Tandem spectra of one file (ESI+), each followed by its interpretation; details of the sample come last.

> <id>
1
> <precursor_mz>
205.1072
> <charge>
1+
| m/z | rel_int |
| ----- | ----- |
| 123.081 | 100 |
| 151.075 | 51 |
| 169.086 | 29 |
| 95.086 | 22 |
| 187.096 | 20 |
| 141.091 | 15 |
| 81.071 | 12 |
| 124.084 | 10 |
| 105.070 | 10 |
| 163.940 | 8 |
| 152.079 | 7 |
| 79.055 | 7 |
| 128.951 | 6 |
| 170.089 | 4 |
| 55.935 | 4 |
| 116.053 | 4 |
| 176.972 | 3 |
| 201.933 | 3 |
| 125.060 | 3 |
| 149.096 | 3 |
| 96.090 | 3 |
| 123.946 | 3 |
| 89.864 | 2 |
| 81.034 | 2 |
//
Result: Likely formula C9H16O5 ([M+H]+, ion C9H17O5+). Estimated probability 0.96. Retention time: 1.8 min.
Assigned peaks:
187.096 C9H15O4+
169.086 C9H13O3+
151.075 C9H11O2+
141.091 C8H13O2+
123.081 C8H11O+
105.070 C8H9+
95.086 C7H11+
81.071 C6H9+
79.055 C6H7+

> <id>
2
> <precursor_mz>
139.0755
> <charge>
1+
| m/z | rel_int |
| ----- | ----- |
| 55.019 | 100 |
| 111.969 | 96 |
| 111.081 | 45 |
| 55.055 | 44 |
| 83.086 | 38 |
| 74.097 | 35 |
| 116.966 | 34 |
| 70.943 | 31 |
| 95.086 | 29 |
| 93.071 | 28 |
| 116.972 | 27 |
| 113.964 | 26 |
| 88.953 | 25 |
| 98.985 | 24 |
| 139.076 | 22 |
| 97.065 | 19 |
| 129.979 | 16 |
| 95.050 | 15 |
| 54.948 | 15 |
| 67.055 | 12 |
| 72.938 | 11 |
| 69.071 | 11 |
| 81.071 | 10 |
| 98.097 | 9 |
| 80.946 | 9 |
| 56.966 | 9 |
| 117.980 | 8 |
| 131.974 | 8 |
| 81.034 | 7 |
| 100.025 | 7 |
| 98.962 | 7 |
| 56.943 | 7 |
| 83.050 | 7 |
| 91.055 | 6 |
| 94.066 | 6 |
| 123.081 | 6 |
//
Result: Ion formula C8H11O2+; adduct and structure open. Estimated probability 0.96. Retention time: 2.0 min.
Assigned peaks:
139.076 C8H11O2+ (precursor)
111.081 C7H11O+
97.065 C6H9O+
95.086 C7H11+
95.050 C6H7O+
93.071 C7H9+
91.055 C7H7+
83.086 C6H11+
83.050 C5H7O+
81.071 C6H9+
81.034 C5H5O+
69.071 C5H9+
67.055 C5H7+
55.055 C4H7+
55.019 C3H3O+

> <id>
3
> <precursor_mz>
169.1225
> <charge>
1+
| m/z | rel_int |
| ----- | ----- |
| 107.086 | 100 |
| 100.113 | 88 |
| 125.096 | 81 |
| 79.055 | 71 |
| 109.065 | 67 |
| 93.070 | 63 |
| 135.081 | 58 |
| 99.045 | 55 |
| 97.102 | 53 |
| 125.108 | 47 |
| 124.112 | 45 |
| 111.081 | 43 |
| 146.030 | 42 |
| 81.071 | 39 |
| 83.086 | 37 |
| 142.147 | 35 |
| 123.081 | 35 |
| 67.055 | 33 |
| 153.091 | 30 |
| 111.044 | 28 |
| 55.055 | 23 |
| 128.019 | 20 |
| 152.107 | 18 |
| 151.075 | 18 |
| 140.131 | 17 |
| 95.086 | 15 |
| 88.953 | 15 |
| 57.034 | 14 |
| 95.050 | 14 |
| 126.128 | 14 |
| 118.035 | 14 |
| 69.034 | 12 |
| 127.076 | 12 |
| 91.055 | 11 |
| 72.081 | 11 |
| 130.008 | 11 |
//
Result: Ion formula C10H17O2+; adduct and structure open. Estimated probability 1.00. Retention time: 2.3 min.
Assigned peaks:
153.091 C9H13O2+
135.081 C9H11O+
127.076 C7H11O2+
125.096 C8H13O+
123.081 C8H11O+
111.081 C7H11O+
111.044 C6H7O2+
109.065 C7H9O+
107.086 C8H11+
99.045 C5H7O2+
97.102 C7H13+
95.086 C7H11+
95.050 C6H7O+
93.070 C7H9+
91.055 C7H7+
83.086 C6H11+
81.071 C6H9+
79.055 C6H7+
69.034 C4H5O+
67.055 C5H7+
57.034 C3H5O+
55.055 C4H7+

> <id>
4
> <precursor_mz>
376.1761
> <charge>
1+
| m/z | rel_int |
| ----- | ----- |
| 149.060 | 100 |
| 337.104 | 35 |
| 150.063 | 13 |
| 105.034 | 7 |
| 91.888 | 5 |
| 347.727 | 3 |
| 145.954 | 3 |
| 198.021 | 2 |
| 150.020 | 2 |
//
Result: [M+NH4]+ of C20H22O6: Triethylene glycol dibenzoate, O=C(OCCOCCOCCOC(=O)c1ccccc1)c1ccccc1. Likely class: Benzene and substituted derivatives. Estimated probability 0.90. Retention time: 5.1 min.
Assigned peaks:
149.060 C9H9O2+
105.034 C7H5O+ benzoyl
Possible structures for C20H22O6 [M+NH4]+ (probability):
Triethylene glycol dibenzoate, O=C(OCCOCCOCCOC(=O)c1ccccc1)c1ccccc1: 90%
not listed: 10%

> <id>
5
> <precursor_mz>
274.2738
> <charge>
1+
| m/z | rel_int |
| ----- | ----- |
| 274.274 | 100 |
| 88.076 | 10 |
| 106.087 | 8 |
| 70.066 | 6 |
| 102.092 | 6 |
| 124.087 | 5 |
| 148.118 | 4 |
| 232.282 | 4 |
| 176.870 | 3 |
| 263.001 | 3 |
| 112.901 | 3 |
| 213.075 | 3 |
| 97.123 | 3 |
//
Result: Ion formula C16H36NO2+; adduct and structure open. Estimated probability 0.97. Retention time: 8.3 min.
Assigned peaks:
274.274 C16H36NO2+ (precursor)
106.087 C4H12NO2+
102.092 C5H12NO+
88.076 C4H10NO+
70.066 C4H8N+
Possible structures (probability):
Palmitic acid, CCCCCCCCCCCCCCCC(=O)O as [M+NH4]+: 30%
Lauryldiethanolamine, CCCCCCCCCCCCN(CCO)CCO as [M+H]+: 26%
not listed: 44%

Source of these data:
Species: Homo sapiens
Mass spectrometer: Q Exactive
Study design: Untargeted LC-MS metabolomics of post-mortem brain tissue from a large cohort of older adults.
This injection: material: brain tissue
Study: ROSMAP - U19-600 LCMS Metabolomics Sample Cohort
